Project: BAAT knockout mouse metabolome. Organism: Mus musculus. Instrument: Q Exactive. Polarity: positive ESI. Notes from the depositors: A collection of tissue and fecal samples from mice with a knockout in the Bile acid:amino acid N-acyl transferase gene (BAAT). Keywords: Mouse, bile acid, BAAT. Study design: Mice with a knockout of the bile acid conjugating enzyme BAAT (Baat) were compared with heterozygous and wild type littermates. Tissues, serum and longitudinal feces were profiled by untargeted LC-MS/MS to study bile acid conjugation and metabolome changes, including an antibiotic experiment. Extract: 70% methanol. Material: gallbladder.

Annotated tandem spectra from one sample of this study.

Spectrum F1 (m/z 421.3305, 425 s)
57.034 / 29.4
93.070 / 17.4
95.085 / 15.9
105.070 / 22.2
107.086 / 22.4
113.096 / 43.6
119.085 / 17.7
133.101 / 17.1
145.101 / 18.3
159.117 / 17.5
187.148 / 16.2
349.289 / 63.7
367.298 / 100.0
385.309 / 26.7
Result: The ion is C26H45O4+. This ion alone may not settle the call. Estimated probability 0.93.
Peaks: 385.309 C26H41O2+ loss of 2 H2O; 367.298 C26H39O+ loss of 3 H2O; 349.289 C26H37+ loss of H8O4; 187.148 C14H19+; 159.117 C12H15+; 145.101 C11H13+; 133.101 C10H13+; 119.085 C9H11+; 113.096 C7H13O+; 107.086 C8H11+; 105.070 C8H9+; 95.085 C7H11+; 93.070 C7H9+; 57.034 C3H5O+

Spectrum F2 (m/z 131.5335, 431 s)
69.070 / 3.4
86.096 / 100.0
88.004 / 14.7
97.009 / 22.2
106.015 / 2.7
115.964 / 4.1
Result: Unknown.

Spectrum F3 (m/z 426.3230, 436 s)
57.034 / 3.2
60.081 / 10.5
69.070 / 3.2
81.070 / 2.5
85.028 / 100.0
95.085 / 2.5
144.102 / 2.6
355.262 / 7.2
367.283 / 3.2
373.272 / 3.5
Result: [M+H]+ of CAR 17:2;O, C24H43NO5 (rule-based lipid annotation).
Peaks: 355.262 C24H35O2+ loss of H9NO3; 85.028 C4H5O2+; 60.081 C3H10N+

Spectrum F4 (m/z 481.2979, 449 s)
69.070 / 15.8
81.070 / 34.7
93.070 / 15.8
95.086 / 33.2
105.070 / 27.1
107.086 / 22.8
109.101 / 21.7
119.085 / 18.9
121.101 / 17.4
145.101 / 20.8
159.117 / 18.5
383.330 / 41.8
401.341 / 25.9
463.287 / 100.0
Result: The ion is C27H45O5S+. Likely class: Steroids and steroid derivatives. Estimated probability 0.97.
Peaks: 463.287 C27H43O4S+ loss of H2O; 401.341 C27H45O2+ loss of SO3; 383.330 C27H43O+ loss of H2O4S; 159.117 C12H15+; 145.101 C11H13+; 121.101 C9H13+; 119.085 C9H11+; 109.101 C8H13+; 107.086 C8H11+; 105.070 C8H9+; 95.086 C7H11+; 93.070 C7H9+; 81.070 C6H9+; 69.070 C5H9+

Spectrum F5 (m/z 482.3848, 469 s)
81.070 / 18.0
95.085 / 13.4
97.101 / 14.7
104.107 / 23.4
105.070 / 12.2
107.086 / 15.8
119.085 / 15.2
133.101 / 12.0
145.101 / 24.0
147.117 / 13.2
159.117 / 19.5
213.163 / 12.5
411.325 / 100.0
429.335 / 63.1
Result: The ion is C28H52NO5+. Likely class: Steroids and steroid derivatives. Estimated probability 0.98.
Peaks: 429.335 C28H45O3+ loss of 2 H2O + NH3; 411.325 C28H43O2+ loss of H9NO3; 213.163 C16H21+; 159.117 C12H15+; 147.117 C11H15+; 145.101 C11H13+; 133.101 C10H13+; 119.085 C9H11+; 107.086 C8H11+; 105.070 C8H9+; 97.101 C7H13+; 95.085 C7H11+; 81.070 C6H9+

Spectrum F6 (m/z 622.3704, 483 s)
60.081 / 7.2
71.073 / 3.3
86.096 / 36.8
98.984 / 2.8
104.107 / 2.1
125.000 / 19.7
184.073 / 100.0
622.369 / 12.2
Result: The ion is C30H57NO10P+. Likely class: Glycerophospholipids. Estimated probability 0.97.
Peaks: 622.369 precursor; 184.073 C5H15NO4P+; 125.000 C2H6O4P+; 86.096 C5H12N+; 60.081 C3H10N+

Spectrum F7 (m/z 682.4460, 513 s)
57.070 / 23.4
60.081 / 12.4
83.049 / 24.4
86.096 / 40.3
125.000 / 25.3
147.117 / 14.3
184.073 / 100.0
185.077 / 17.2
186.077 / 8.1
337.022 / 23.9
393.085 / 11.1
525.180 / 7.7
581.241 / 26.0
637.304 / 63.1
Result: Formula only (level 4): ion C37H65NO8P+; adduct uncertain.
Peaks: 184.073 C5H15NO4P+; 147.117 C11H15+; 125.000 C2H6O4P+; 86.096 C5H12N+; 83.049 C5H7O+; 60.081 C3H10N+; 57.070 C4H9+

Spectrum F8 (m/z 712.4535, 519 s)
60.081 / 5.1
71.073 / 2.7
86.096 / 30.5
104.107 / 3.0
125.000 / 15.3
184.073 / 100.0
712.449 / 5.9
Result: The ion is C38H67NO9P+. Estimated probability 0.96.
Peaks: 712.449 precursor; 184.073 C5H15NO4P+; 125.000 C2H6O4P+; 86.096 C5H12N+; 60.081 C3H10N+

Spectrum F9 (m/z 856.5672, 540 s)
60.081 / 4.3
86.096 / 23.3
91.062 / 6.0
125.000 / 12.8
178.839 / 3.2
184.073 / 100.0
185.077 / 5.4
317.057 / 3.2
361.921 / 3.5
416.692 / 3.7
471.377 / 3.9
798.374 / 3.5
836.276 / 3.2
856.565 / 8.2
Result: Not annotated.

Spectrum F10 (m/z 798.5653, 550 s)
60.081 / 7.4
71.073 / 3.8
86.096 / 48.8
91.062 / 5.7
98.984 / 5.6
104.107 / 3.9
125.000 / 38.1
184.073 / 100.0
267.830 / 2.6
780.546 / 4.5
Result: Lipid PC 36:4;O (C44H80NO9P, [M+H]+); chains and positions are not fixed. Estimated probability 0.93.
Peaks: 184.073 C5H15NO4P+; 125.000 C2H6O4P+; 98.984 H4O4P+; 86.096 C5H12N+; 60.081 C3H10N+
